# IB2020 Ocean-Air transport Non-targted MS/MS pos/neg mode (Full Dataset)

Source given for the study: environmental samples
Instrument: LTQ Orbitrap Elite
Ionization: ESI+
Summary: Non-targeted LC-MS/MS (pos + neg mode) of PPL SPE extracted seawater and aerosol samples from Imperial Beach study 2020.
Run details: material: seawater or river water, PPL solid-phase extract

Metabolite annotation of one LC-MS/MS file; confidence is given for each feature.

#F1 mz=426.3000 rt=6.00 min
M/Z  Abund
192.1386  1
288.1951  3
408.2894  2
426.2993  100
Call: Ion formula C27H40NO3+; adduct and structure open. Confidence 0.99.
Assigned peaks: m/z 288.1951 C18H26NO2+ | m/z 426.2993 C27H40NO3+ (precursor)

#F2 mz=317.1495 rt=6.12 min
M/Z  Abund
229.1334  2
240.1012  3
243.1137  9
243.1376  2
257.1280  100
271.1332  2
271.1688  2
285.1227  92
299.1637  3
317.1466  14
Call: C17H21N2O4+; most likely C17H20N2O4 as [M+H]+. No structure assigned. Confidence 0.83.
Assigned peaks: m/z 257.1280 C15H17N2O2+ (C2H4O2 lost) | m/z 285.1227 C16H17N2O3+ (CH4O lost) | m/z 317.1466 C17H21N2O4+ (precursor)

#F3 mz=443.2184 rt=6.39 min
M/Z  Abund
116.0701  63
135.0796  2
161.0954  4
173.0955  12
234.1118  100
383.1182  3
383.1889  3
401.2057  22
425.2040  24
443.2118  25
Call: Ion formula C24H31N2O6+; adduct and structure open. Likely class: Benzene and substituted derivatives. Confidence 0.99.
Assigned peaks: m/z 116.0701 C5H10NO2+ | m/z 173.0955 C12H13O+ | m/z 234.1118 C13H16NO3+ | m/z 401.2057 C22H29N2O5+ (C2H2O lost) | m/z 425.2040 C24H29N2O5+ (H2O lost) | m/z 443.2118 C24H31N2O6+ (precursor)

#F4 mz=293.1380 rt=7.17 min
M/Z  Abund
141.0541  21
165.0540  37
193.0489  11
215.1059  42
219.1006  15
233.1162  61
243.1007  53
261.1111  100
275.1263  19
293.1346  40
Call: Ion formula C16H21O5+; adduct and structure open. Confidence 1.00.
Assigned peaks: m/z 141.0541 C7H9O3+ | m/z 165.0540 C9H9O3+ | m/z 193.0489 C10H9O4+ | m/z 215.1059 C14H15O2+ (C2H6O3 lost) | m/z 219.1006 C13H15O3+ (C3H6O2 lost) | m/z 233.1162 C14H17O3+ (C2H4O2 lost) | m/z 243.1007 C15H15O3+ (CH6O2 lost) | m/z 261.1111 C15H17O4+ (CH4O lost) | m/z 275.1263 C16H19O4+ (H2O lost) | m/z 293.1346 C16H21O5+ (precursor)

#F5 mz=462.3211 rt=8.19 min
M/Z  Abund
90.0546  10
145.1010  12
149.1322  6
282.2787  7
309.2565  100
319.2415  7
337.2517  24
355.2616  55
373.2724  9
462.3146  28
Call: Ion formula C27H44NO5+; adduct and structure open. Confidence 0.96.
Assigned peaks: m/z 90.0546 C3H8NO2+ | m/z 145.1010 C11H13+ | m/z 149.1322 C11H17+ | m/z 282.2787 C18H36NO+ | m/z 309.2565 C23H33+ | m/z 319.2415 C24H31+ | m/z 337.2517 C24H33O+ | m/z 355.2616 C24H35O2+ | m/z 373.2724 C24H37O3+ (C3H7NO2 lost) | m/z 462.3146 C27H44NO5+ (precursor)

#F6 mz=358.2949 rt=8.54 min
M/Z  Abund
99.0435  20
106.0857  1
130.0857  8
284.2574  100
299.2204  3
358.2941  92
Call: Best ion formula, uncertain: C20H40NO4+. Confidence 0.71.
Assigned peaks: m/z 99.0435 C5H7O2+ | m/z 130.0857 C6H12NO2+ | m/z 284.2574 C17H34NO2+ (C3H6O2 lost) | m/z 358.2941 C20H40NO4+ (precursor)

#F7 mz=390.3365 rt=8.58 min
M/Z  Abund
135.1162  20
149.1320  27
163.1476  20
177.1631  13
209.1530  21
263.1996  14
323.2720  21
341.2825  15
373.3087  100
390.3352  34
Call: Ion formula C25H44NO2+; adduct and structure open. Confidence 1.00.
Assigned peaks: m/z 135.1162 C10H15+ | m/z 149.1320 C11H17+ | m/z 163.1476 C12H19+ | m/z 177.1631 C13H21+ | m/z 209.1530 C13H21O2+ | m/z 263.1996 C17H27O2+ | m/z 323.2720 C24H35+ (CH9NO2 lost) | m/z 341.2825 C24H37O+ (CH7NO lost) | m/z 373.3087 C25H41O2+ (NH3 lost) | m/z 390.3352 C25H44NO2+ (precursor)

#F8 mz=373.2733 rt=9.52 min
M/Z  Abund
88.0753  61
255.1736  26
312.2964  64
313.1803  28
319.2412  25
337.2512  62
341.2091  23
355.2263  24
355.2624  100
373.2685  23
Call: Ion formula C24H37O3+; adduct and structure open. Confidence 1.00.
Assigned peaks: m/z 255.1736 C18H23O+ | m/z 319.2412 C24H31+ (3 H2O lost) | m/z 337.2512 C24H33O+ (2 H2O lost) | m/z 355.2624 C24H35O2+ (H2O lost) | m/z 373.2685 C24H37O3+ (precursor)

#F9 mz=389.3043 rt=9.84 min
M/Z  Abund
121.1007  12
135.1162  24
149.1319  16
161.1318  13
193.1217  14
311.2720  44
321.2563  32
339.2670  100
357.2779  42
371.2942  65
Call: Ion formula C25H41O3+; adduct and structure open. Likely class: Steroids and steroid derivatives. Confidence 1.00.
Assigned peaks: m/z 121.1007 C9H13+ | m/z 135.1162 C10H15+ | m/z 149.1319 C11H17+ | m/z 161.1318 C12H17+ | m/z 193.1217 C12H17O2+ | m/z 311.2720 C23H35+ (C2H6O3 lost) | m/z 321.2563 C24H33+ (CH8O3 lost) | m/z 339.2670 C24H35O+ (CH6O2 lost) | m/z 357.2779 C24H37O2+ (CH4O lost)

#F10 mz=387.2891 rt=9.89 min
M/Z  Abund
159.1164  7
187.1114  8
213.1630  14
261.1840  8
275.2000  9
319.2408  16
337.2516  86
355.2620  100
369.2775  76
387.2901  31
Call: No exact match. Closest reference: 12-Ketolithocholic acid, CC(CCC(=O)O)C1CCC2C3CCC4CC(O)CCC4(C)C3CC(=O)C12C ([M+H-H2O]+ 373.2737), shifted by +14.0157 (+CH2). (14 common, 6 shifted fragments) Ion formula C25H39O3+. The scaffold is a hypothesis.
Assigned peaks: m/z 159.1164 C12H15+ | m/z 213.1630 C16H21+ | m/z 261.1840 C17H25O2+ | m/z 275.2000 C18H27O2+ | m/z 319.2408 C24H31+ (CH8O3 lost) | m/z 337.2516 C24H33O+ (CH6O2 lost) | m/z 355.2620 C24H35O2+ (CH4O lost) | m/z 369.2775 C25H37O2+ (H2O lost) | m/z 387.2901 C25H39O3+ (precursor)

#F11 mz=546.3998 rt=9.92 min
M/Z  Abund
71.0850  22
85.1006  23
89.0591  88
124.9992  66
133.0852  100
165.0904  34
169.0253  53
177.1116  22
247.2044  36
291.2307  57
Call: C29H56NO8+; most likely C29H52O8 as [M+NH4]+. No structure assigned. Confidence 0.93.
Ranked candidates for C29H52O8 [M+NH4]+: CCCCCCCCCc1ccc(OCCOCCOCCOCCOCCOCCOCCO)cc1: 49% | CCCCCCC(C)(C)c1ccc(OCCOCCOCCOCCOCCOCCOCCO)cc1: 6% | CCC(C)CCC(CC)c1ccc(OCCOCCOCCOCCOCCOCCOCCO)cc1: 5% | CC(C)CCCCCCc1ccc(OCCOCCOCCOCCOCCOCCOCCO)cc1: 3% | something else: 37%
Assigned peaks: m/z 71.0850 C5H11+ | m/z 85.1006 C6H13+ | m/z 165.0904 C10H13O2+ | m/z 247.2044 C17H27O+ | m/z 291.2307 C19H31O2+

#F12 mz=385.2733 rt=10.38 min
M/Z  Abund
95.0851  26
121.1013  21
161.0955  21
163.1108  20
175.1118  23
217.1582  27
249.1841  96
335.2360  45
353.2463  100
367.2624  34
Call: C25H37O3+; most likely C25H36O3 as [M+H]+. No structure assigned. Confidence 0.89.
Ranked candidates for C25H36O3 [M+H]+: COC(=O)CCC(C)C1CCC2C3C=CC4=CC(=O)CCC4(C)C3CCC12C (in silico): 8% | COC(=O)CCC(C)C1CCC2C3C(=O)C=C4C=CCCC4(C)C3CCC12C: 7% | CC(CCC(=O)O)C1CCC2C3C=CC4=CC(=O)CCC4(C)C3CC(C)C12C: 6% | something else: 79%
Assigned peaks: m/z 95.0851 C7H11+ | m/z 121.1013 C9H13+ | m/z 161.0955 C11H13O+ | m/z 163.1108 C11H15O+ | m/z 175.1118 C12H15O+ | m/z 217.1582 C15H21O+ | m/z 249.1841 C16H25O2+ | m/z 335.2360 C24H31O+ (CH6O2 lost) | m/z 353.2463 C24H33O2+ (CH4O lost) | m/z 367.2624 C25H35O2+ (H2O lost)

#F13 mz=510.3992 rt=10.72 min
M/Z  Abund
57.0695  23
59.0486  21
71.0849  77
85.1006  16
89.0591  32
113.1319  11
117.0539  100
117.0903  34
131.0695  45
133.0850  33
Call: C26H56NO8+; most likely C26H52O8 as [M+NH4]+. No structure assigned. Confidence 0.98.
Ranked candidates for C26H52O8 [M+NH4]+: CCCCCCCCCCCCCOCCOCCOCCOCCOCCOCC(=O)OC: 44% | CCCCCCCCCCCCCOCCOCCOCCOCCOCCOCCC(=O)O: 5% | something else: 51%
Assigned peaks: m/z 57.0695 C4H9+ | m/z 59.0486 C3H7O+ | m/z 71.0849 C5H11+ | m/z 85.1006 C6H13+ | m/z 89.0591 C4H9O2+ | m/z 113.1319 C8H17+ | m/z 117.0539 C5H9O3+ | m/z 117.0903 C6H13O2+ | m/z 131.0695 C6H11O3+ | m/z 133.0850 C6H13O3+

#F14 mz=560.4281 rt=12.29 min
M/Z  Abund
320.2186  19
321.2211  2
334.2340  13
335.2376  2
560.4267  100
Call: C32H59NNaO5+; most likely C32H59NO5 as [M+Na]+. No structure assigned. Confidence 0.96.
Ranked candidates for C32H59NO5 [M+Na]+: 2-[8-[(Z)-tetradec-9-enoyl]oxyhexadecanoylamino]acetic acid, CCCCC=CCCCCCCCC(=O)OC(CCCCCCCC)CCCCCCC(=O)NCC(=O)O: 25% | CC(C)CCCCCCC=CCCC(=O)OC(CCCCCCCCCCC(C)C)CC(=O)NCC(=O)O (in silico): 5% | something else: 70%
Assigned peaks: m/z 320.2186 C17H31NNaO3+ | m/z 334.2340 C18H33NNaO3+ | m/z 560.4267 C32H59NNaO5+ (precursor)

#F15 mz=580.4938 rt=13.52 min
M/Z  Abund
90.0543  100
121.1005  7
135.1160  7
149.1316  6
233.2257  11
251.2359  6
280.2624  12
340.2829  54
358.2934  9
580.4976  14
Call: C35H66NO5+; most likely C35H65NO5 as [M+H]+. No structure assigned. Likely class: Carboxylic acids and derivatives. Confidence 0.98.
Ranked candidates for C35H65NO5 [M+H]+: COC(=O)CNC(=O)CC(CCCCCCCCCCCC(C)C)OC(=O)CCC=CCCCCCCCC(C)C: 46% | something else: 54%
Assigned peaks: m/z 90.0543 C3H8NO2+ | m/z 121.1005 C9H13+ | m/z 135.1160 C10H15+ | m/z 149.1316 C11H17+ | m/z 233.2257 C17H29+ | m/z 251.2359 C17H31O+ | m/z 280.2624 C18H34NO+ | m/z 340.2829 C20H38NO3+ | m/z 358.2934 C20H40NO4+ | m/z 580.4976 C35H66NO5+ (precursor)
